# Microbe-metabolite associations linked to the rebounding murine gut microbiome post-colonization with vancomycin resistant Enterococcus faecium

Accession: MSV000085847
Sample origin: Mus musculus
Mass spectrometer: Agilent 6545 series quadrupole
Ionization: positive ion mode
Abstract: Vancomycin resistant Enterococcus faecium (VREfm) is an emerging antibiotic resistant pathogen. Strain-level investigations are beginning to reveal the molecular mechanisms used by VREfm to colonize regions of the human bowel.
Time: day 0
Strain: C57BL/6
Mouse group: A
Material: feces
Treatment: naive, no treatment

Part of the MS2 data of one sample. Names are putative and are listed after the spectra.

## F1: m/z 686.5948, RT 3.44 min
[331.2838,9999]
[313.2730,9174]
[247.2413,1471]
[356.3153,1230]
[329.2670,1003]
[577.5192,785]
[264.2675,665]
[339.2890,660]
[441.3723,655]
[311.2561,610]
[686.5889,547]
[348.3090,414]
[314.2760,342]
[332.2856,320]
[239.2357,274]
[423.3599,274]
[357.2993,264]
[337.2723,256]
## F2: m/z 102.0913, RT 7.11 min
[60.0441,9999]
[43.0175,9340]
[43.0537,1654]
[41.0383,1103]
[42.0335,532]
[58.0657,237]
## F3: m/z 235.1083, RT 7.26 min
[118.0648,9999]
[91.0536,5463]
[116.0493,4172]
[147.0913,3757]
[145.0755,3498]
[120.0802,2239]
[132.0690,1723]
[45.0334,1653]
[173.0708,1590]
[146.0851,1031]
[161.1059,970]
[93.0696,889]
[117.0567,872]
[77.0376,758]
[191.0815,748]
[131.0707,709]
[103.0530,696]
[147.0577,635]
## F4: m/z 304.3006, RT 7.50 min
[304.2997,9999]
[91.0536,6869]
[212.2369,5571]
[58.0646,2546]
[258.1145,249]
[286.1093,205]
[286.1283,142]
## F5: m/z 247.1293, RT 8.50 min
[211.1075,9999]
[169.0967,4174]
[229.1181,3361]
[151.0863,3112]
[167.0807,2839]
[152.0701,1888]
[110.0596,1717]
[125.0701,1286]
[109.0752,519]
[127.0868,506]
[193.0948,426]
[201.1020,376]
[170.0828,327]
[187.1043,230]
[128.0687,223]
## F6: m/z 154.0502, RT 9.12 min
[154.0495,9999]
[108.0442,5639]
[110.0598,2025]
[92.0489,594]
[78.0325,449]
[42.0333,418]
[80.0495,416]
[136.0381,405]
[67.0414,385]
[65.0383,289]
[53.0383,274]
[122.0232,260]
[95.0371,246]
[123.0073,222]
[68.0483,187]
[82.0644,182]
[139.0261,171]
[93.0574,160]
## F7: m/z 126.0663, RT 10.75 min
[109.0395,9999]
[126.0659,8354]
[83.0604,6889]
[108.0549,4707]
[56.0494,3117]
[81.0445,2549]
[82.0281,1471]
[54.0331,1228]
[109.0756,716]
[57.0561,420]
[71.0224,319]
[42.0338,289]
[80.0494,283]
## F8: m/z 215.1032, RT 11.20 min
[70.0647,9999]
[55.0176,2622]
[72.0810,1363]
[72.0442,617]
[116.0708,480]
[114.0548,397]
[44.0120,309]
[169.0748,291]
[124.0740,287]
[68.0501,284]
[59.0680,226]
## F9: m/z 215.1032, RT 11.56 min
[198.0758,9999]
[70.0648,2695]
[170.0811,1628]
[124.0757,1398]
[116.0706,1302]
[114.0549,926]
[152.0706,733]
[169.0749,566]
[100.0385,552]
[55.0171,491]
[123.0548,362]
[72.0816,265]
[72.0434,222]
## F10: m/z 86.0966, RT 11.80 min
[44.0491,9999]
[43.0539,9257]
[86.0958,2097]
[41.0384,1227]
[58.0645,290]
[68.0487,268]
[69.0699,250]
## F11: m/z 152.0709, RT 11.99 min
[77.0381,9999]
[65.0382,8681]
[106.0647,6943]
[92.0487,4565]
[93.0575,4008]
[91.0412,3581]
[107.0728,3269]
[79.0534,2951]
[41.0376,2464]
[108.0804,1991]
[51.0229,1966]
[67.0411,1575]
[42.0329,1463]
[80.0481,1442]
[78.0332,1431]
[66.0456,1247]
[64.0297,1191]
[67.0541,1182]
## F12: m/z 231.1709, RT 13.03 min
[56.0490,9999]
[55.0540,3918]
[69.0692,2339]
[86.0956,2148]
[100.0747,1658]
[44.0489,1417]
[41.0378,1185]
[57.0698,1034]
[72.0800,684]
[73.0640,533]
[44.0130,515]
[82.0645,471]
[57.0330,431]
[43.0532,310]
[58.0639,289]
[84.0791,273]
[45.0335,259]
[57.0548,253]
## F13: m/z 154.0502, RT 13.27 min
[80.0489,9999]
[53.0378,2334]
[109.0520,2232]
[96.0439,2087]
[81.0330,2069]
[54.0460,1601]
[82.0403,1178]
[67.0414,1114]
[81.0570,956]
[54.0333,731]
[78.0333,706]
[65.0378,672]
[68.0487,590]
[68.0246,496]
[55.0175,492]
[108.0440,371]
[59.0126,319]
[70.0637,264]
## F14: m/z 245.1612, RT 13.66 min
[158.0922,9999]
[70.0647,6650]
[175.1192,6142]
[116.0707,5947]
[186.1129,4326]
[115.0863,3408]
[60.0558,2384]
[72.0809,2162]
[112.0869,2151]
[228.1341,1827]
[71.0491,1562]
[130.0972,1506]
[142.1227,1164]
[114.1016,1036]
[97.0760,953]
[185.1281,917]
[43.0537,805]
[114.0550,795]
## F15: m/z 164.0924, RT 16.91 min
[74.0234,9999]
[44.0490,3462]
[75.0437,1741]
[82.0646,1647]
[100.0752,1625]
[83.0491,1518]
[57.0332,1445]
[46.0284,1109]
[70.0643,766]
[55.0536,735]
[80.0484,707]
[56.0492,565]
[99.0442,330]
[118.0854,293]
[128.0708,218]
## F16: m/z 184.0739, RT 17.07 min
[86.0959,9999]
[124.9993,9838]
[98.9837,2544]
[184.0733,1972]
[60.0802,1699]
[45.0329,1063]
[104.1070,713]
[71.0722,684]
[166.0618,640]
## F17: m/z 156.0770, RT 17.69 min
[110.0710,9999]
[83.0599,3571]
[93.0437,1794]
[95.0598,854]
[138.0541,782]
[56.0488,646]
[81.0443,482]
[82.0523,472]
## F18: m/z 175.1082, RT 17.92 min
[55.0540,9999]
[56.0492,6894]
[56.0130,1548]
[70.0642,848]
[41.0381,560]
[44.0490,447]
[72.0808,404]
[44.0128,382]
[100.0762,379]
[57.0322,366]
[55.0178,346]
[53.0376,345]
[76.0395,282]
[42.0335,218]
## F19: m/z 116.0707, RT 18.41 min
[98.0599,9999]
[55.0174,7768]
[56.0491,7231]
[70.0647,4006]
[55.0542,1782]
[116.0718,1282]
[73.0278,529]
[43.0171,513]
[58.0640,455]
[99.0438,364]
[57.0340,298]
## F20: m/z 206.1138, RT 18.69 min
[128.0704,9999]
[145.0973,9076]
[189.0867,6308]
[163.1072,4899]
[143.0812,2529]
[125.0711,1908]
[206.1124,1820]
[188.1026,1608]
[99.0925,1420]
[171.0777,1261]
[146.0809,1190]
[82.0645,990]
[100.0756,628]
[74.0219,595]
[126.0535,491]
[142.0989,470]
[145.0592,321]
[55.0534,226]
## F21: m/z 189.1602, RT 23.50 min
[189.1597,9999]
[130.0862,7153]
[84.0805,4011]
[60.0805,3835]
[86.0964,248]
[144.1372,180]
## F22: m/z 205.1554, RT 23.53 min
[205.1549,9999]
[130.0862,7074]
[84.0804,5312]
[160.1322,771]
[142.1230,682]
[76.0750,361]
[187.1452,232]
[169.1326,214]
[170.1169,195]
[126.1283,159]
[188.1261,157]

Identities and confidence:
F1 (686.5948): Tentative composition C40H80NO7+.
Fragment ions: 686.5889: C40H80NO7+ (precursor); 356.3153: C21H42NO3+; 348.3090: C19H42NO4+; 339.2890: C21H39O3+; 331.2838: C19H39O4+; 329.2670: C19H37O4+; 313.2730: C19H37O3+; 264.2675: C18H34N+; 247.2413: C18H31+
F2 (102.0913): The ion is C5H12NO+.
Fragment ions: 60.0441: C2H6NO+ (loss of C3H6); 43.0537: C3H7+ (loss of C2H5NO); 43.0175: C2H3O+ (loss of C3H9N); 42.0335: C2H4N+ (loss of C3H8O); 41.0383: C3H5+ (loss of C2H7NO)
F3 (235.1083): Ion C12H15N2O3+, likely [M+H]+ of C12H14N2O3; structure open.
Fragment ions: 191.0815: C10H11N2O2+ (loss of C2H4O); 173.0708: C10H9N2O+ (loss of C2H6O2); 161.1059: C10H13N2+ (loss of C2H2O3); 147.0913: C9H11N2+ (loss of C3H4O3); 145.0755: C9H9N2+ (loss of C3H6O3); 131.0707: C6H11O3+ (loss of C6H4N2); 120.0802: C8H10N+ (loss of C4H5NO3); 118.0648: C8H8N+ (loss of C4H7NO3); 116.0493: C8H6N+ (loss of C4H9NO3); 103.0530: C8H7+ (loss of C4H8N2O3); 93.0696: C7H9+ (loss of C5H6N2O3); 91.0536: C7H7+ (loss of C5H8N2O3); 77.0376: C6H5+ (loss of C6H10N2O3); 45.0334: C2H5O+ (loss of C10H10N2O2)
Structure candidates for C12H14N2O3 [M+H]+, most likely first: 4-(2-hydroxyethyl)-6,7-dimethyl-1H-quinoxaline-2,3-dione, Cc1cc2[nH]c(=O)c(=O)n(CCO)c2cc1C (0.51); none of these (0.49)
F4 (304.3006): [M]+ of C21H38N: Benzododecinium, CCCCCCCCCCCC[N+](C)(C)Cc1ccccc1, or an isomer much like it. Likely class: Benzene and substituted derivatives.
Fragment ions: 304.2997: C21H38N+ (precursor); 212.2369: C14H30N+ (loss of C7H8); 91.0536: C7H7+; 58.0646: C3H8N+
Structure candidates for C21H38N [M]+, most likely first: Benzododecinium, CCCCCCCCCCCC[N+](C)(C)Cc1ccccc1 (0.96); none of these (0.04)
F5 (247.1293): Ion C10H19N2O5+, likely [M+H]+ of C10H18N2O5; structure open.
Fragment ions: 229.1181: C10H17N2O4+ (loss of H2O); 211.1075: C10H15N2O3+ (loss of 2 H2O); 169.0967: C8H13N2O2+ (loss of C2H6O3); 167.0807: C8H11N2O2+ (loss of C2H8O3); 152.0701: C8H10NO2+ (loss of C2H9NO3); 151.0863: C8H11N2O+ (loss of C2H8O4); 127.0868: C6H11N2O+ (loss of C4H8O4); 125.0701: C6H9N2O+ (loss of C4H10O4); 110.0596: C6H8NO+ (loss of C4H11NO4); 109.0752: C6H9N2+ (loss of C4H10O5)
Structure candidates for C10H18N2O5 [M+H]+, most likely first: 2,4-diacetamido-2,4,6-trideoxy-altrose, CC(=O)NC1C(C)OC(O)C(NC(C)=O)C1O (0.45); CC(=O)NC1C(O)OC(C)C(O)C1NC(C)=O (0.15); CC(=O)NC(C(O)O)C1OC(C)C1NC(C)=O (0.08); CC(=O)NC1(NC(C)=O)C(O)CC(O)OC1C (0.03); none of these (0.29)
F6 (154.0502): Ion C7H8NO3+, likely [M+H]+ of C7H7NO3; structure open.
Fragment ions: 154.0495: C7H8NO3+ (precursor); 136.0381: C7H6NO2+ (loss of H2O); 122.0232: C6H4NO2+ (loss of CH4O); 110.0598: C6H8NO+ (loss of CO2); 108.0442: C6H6NO+ (loss of CH2O2); 92.0489: C6H6N+ (loss of CH2O3); 80.0495: C5H6N+ (loss of C2H2O3); 65.0383: C5H5+ (loss of C2H3NO3); 53.0383: C4H5+ (loss of C3H3NO3); 42.0333: C2H4N+ (loss of C5H4O3)
Structure candidates for C7H7NO3 [M+H]+, most likely first: 1-Methyl-6-oxo-1,6-dihydropyridine-3-carboxylic acid, Cn1cc(C(=O)O)ccc1=O (0.17); none of these (0.83)
F7 (126.0663): C5H7N3O, seen as [M+H]+. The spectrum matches 5-methylcytosine, Cc1c[nH]c(=O)nc1N (MSI level 2).
Fragment ions: 126.0659: C5H8N3O+ (precursor); 109.0395: C5H5N2O+ (loss of NH3); 108.0549: C5H6N3+ (loss of H2O); 83.0604: C4H7N2+ (loss of HNCO); 82.0281: C4H4NO+ (loss of CH4N2); 81.0445: C4H5N2+ (loss of CH3NO); 56.0494: C3H6N+ (loss of C2H2N2O); 54.0331: C3H4N+ (loss of C2H4N2O)
F8 (215.1032): Ion C9H15N2O4+, likely [M+H]+ of C9H14N2O4; structure open.
Fragment ions: 116.0708: C5H10NO2+ (loss of C4H5NO2); 72.0810: C4H10N+ (loss of C5H5NO4); 72.0442: C3H6NO+ (loss of C6H9NO3); 70.0647: C4H8N+ (loss of C5H7NO4); 55.0176: C3H3O+ (loss of C6H12N2O3)
Structure candidates for C9H14N2O4 [M+H]+, most likely first: NC(=O)CCC(=O)N1CCCC1C(=O)O (in silico) (0.19); CC(C(N)=O)C(=O)N1CCCC1C(=O)O (0.04); none of these (0.77)
F9 (215.1032): Ion C9H15N2O4+, likely [M+H]+ of C9H14N2O4; structure open. Likely class: Carboxylic acids and derivatives.
Fragment ions: 198.0758: C9H12NO4+ (loss of NH3); 170.0811: C8H12NO3+ (loss of CH3NO); 152.0706: C8H10NO2+ (loss of CH5NO2); 124.0757: C7H10NO+ (loss of C2H5NO3); 116.0706: C5H10NO2+ (loss of C4H5NO2); 114.0549: C5H8NO2+ (loss of C4H7NO2); 100.0385: C4H6NO2+ (loss of C5H9NO2); 70.0648: C4H8N+ (loss of C5H7NO4); 55.0171: C3H3O+ (loss of C6H12N2O3)
Structure candidates for C9H14N2O4 [M+H]+, most likely first: NC(=O)CCC(=O)N1CCCC1C(=O)O (in silico) (0.22); none of these (0.78)
F10 (86.0966): Ion C5H12N+, likely [M+H]+ of C5H11N; structure open.
Fragment ions: 86.0958: C5H12N+ (precursor); 44.0491: C2H6N+ (loss of C3H6); 43.0539: C3H7+ (loss of C2H5N); 41.0384: C3H5+ (loss of C2H7N)
Structure candidates for C5H11N [M+H]+, most likely first: 1-propylaziridine, CCCN1CC1 (0.05); 3-methylbutan-1-imine, CC(C)CC=N (0.05); pentan-2-imine, CCCC(C)=N (0.04); none of these (0.86)
F11 (152.0709): Ion C8H10NO2+, likely [M+H]+ of C8H9NO2; structure open.
Fragment ions: 108.0804: C7H10N+ (loss of CO2); 107.0728: C7H9N+•; 106.0647: C7H8N+ (loss of CH2O2); 93.0575: C6H7N+•; 92.0487: C6H6N+ (loss of C2H4O2); 91.0412: C6H5N+•; 79.0534: C6H7+ (loss of C2H3NO2); 78.0332: C5H4N+ (loss of C3H6O2); 77.0381: C6H5+ (loss of C2H5NO2); 67.0541: C5H7+ (loss of C3H3NO2); 65.0382: C5H5+ (loss of C3H5NO2); 64.0297: C5H4+•; 51.0229: C4H3+ (loss of C4H7NO2); 42.0329: C2H4N+ (loss of C6H6O2); 41.0376: C3H5+ (loss of C5H5NO2)
Structure candidates for C8H9NO2 [M+H]+, most likely first: 2,6-dimethylpyridine-3-carboxylic acid, Cc1ccc(C(=O)O)c(C)n1 (0.10); none of these (0.90)
F12 (231.1709): Ion C11H23N2O3+, likely [M+H]+ of C11H22N2O3; structure open.
Fragment ions: 100.0747: C5H10NO+ (loss of C6H13NO2); 86.0956: C5H12N+ (loss of C6H11NO3); 82.0645: C5H8N+ (loss of C6H15NO3); 73.0640: C4H9O+ (loss of C7H14N2O2); 72.0800: C4H10N+ (loss of C7H13NO3); 69.0692: C5H9+ (loss of C6H14N2O3); 57.0698: C4H9+ (loss of C7H14N2O3); 57.0330: C3H5O+ (loss of C8H18N2O2); 56.0490: C3H6N+ (loss of C8H17NO3); 55.0540: C4H7+ (loss of C7H16N2O3); 44.0489: C2H6N+ (loss of C9H17NO3); 44.0130: CH2NO+ (loss of C10H21NO2); 41.0378: C3H5+ (loss of C8H18N2O3)
Structure candidates for C11H22N2O3 [M+H]+, most likely first: 2-(5-aminopentanoylamino)-4-methylpentanoic acid, CC(C)CC(NC(=O)CCCCN)C(=O)O (0.11); 2-(5-aminopentanoylamino)-3-methylpentanoic acid, CCC(C)C(NC(=O)CCCCN)C(=O)O (in silico) (0.08); none of these (0.81)
F13 (154.0502): Level 3: related to the [M+H]+ ion of Isonicotinic acid, O=C(O)c1ccncc1, with +CH2O (+30.0106 Da). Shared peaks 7, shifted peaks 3. So [M+H]+ of C7H7NO3. The formula is firmer than the structure.
Fragment ions: 109.0520: C6H7NO+•; 108.0440: C6H6NO+ (loss of CH2O2); 96.0439: C5H6NO+ (loss of C2H2O2); 81.0330: C5H5O+ (loss of C2H3NO2); 80.0489: C5H6N+ (loss of C2H2O3); 78.0333: C5H4N+ (loss of C2H4O3); 68.0487: C4H6N+ (loss of C3H2O3); 53.0378: C4H5+ (loss of C3H3NO3)
F14 (245.1612): Putatively C4:0 N-Acyl Arginine (C10H20N4O3, [M+H]+): CCCC(=O)NC(CCCN=C(N)N)C(=O)O.
Fragment ions: 228.1341: C10H18N3O3+ (loss of NH3); 186.1129: C9H16NO3+ from *CCCC(NC(=O)CCC)C(=O)O; 185.1281: C9H17N2O2+ (loss of CH4N2O); 175.1192: C6H15N4O2+ from *NC(CCCN=C(N)N)C(=O)O; 158.0922: C6H12N3O2+ from *C(CCCN=C(N)N)C(=O)O; 142.1227: C8H16NO+ (loss of C2H5N3O2); 130.0972: C5H12N3O+ (loss of C5H9NO2); 116.0707: C5H10NO2+ (loss of C5H11N3O); 115.0863: C5H11N2O+ (loss of C5H10N2O2); 114.1016: C5H12N3+ (loss of C5H9NO3); 114.0550: C5H8NO2+ (loss of C5H13N3O); 112.0869: C5H10N3+ (loss of C5H11NO3); 97.0760: C5H9N2+ (loss of C5H12N2O3); 72.0809: C4H10N+ (loss of C6H11N3O3); 71.0491: C4H7O+ from *C(=O)CCC; 70.0647: C4H8N+ (loss of C6H13N3O3)
F15 (164.0924): Ion C6H14NO4+, likely [M+H]+ of C6H13NO4; structure open.
Fragment ions: 100.0752: C5H10NO+ (loss of CH2O2 + H2O); 83.0491: C5H7O+ (loss of CH7NO3); 82.0646: C5H8N+ (loss of CH6O4); 80.0484: C5H6N+ (loss of CH8O4); 75.0437: C3H7O2+ (loss of C3H7NO2); 74.0234: C2H4NO2+ (loss of C4H10O2); 70.0643: C4H8N+ (loss of C2H6O4); 57.0332: C3H5O+ (loss of C3H9NO3); 56.0492: C3H6N+ (loss of C3H8O4); 55.0536: C4H7+ (loss of C2H7NO4); 46.0284: CH4NO+ (loss of C5H10O3); 44.0490: C2H6N+ (loss of C4H8O4)
F16 (184.0739): The ion is C5H15NO4P+.
Fragment ions: 184.0733: C5H15NO4P+ (precursor); 166.0618: C5H13NO3P+ (loss of H2O); 124.9993: C2H6O4P+ (loss of C3H9N); 104.1070: C5H14NO+ (loss of HPO3); 98.9837: H4O4P+ (loss of C5H11N); 86.0959: C5H12N+ (loss of H3PO4); 60.0802: C3H10N+ (loss of C2H5O4P); 45.0329: C2H5O+ (loss of C3H10NO3P)
F17 (156.0770): [M+H]+, C6H9N3O2, NC(Cc1c[nH]cn1)C(=O)O, histidine [level 2].
Fragment ions: 110.0710: C5H8N3+ histidine immonium; 95.0598: C5H7N2+ (loss of CH3NO2); 93.0437: C5H5N2+ (loss of CH5NO2); 83.0599: C4H7N2+ from *Cc1c[nH]cn1; 81.0443: C4H5N2+ from *Cc1c[nH]cn1; 56.0488: C3H6N+ (loss of C3H4N2O2)
F18 (175.1082): Ion C7H15N2O3+, likely [M+H]+ of C7H14N2O3; structure open.
Fragment ions: 72.0808: C4H10N+ (loss of C3H5NO3); 70.0642: C4H8N+ (loss of C3H7NO3); 56.0492: C3H6N+ (loss of C4H9NO3); 56.0130: C2H2NO+ (loss of C5H13NO2); 55.0540: C4H7+ (loss of C3H8N2O3); 44.0490: C2H6N+ (loss of C5H9NO3); 41.0381: C3H5+ (loss of C4H10N2O3)
Structure candidates for C7H14N2O3 [M+H]+, most likely first: 2-(5-aminopentanoylamino)acetic acid, NCCCCC(=O)NCC(=O)O (in silico) (0.18); NCCCCC(=O)C(=O)NCO (in silico) (0.03); none of these (0.79)
F19 (116.0707): The ion is C5H10NO2+.
Fragment ions: 98.0599: C5H8NO+ (loss of H2O); 73.0278: C3H5O2+ (loss of C2H5N); 70.0647: C4H8N+ (loss of CH2O2); 58.0640: C3H8N+ (loss of C2H2O2); 56.0491: C3H6N+ (loss of C2H4O2); 55.0542: C4H7+ (loss of CH3NO2); 55.0174: C3H3O+ (loss of C2H7NO); 43.0171: C2H3O+ (loss of C3H7NO)
F20 (206.1138): Ion C7H16N3O4+, likely [M+H]+ of C7H15N3O4; structure open.
Fragment ions: 206.1124: C7H16N3O4+ (precursor); 189.0867: C7H13N2O4+ (loss of NH3); 188.1026: C7H14N3O3+ (loss of H2O); 163.1072: C6H15N2O3+ (loss of HNCO); 146.0809: C6H12NO3+ (loss of CH4N2O); 145.0973: C6H13N2O2+ (loss of CH3NO2); 143.0812: C6H11N2O2+ (loss of CH5NO2); 128.0704: C6H10NO2+ (loss of CH6N2O2); 125.0711: C6H9N2O+ (loss of CH7NO3); 100.0756: C5H10NO+ (loss of C2H6N2O3); 82.0645: C5H8N+ (loss of C2H8N2O4)
Structure candidates for C7H15N3O4 [M+H]+, most likely first: 2-amino-6-(carbamoylamino)-4-hydroxyhexanoic acid, NC(=O)NCCC(O)CC(N)C(=O)O (0.17); 2-amino-6-(carbamoylamino)-5-hydroxyhexanoic acid, NC(=O)NCC(O)CCC(N)C(=O)O (in silico) (0.14); none of these (0.69)
F21 (189.1602): The ion is C9H21N2O2+.
Fragment ions: 189.1597: C9H21N2O2+ (precursor); 130.0862: C6H12NO2+ (loss of C3H9N); 84.0805: C5H10N+ (loss of C4H11NO2); 60.0805: C3H10N+ (loss of C6H11NO2)
F22 (205.1554): Ion C9H21N2O3+, likely [M+H]+ of C9H20N2O3; structure open.
Fragment ions: 205.1549: C9H21N2O3+ (precursor); 160.1322: C8H18NO2+ (loss of CH3NO); 142.1230: C8H16NO+ (loss of CH5NO2); 130.0862: C6H12NO2+ (loss of C3H9NO); 84.0804: C5H10N+ (loss of C4H11NO3); 76.0750: C3H10NO+ (loss of C6H11NO2)
Structure candidates for C9H20N2O3 [M+H]+, most likely first: 2-amino-6-(1-hydroxypropan-2-ylamino)hexanoic acid, CC(CO)NCCCCC(N)C(=O)O (0.30); CC(O)CNCCCCC(N)C(=O)O (in silico) (0.09); 2-amino-6-(3-hydroxypropylamino)hexanoic acid, NC(CCCCNCCCO)C(=O)O (0.05); none of these (0.56)
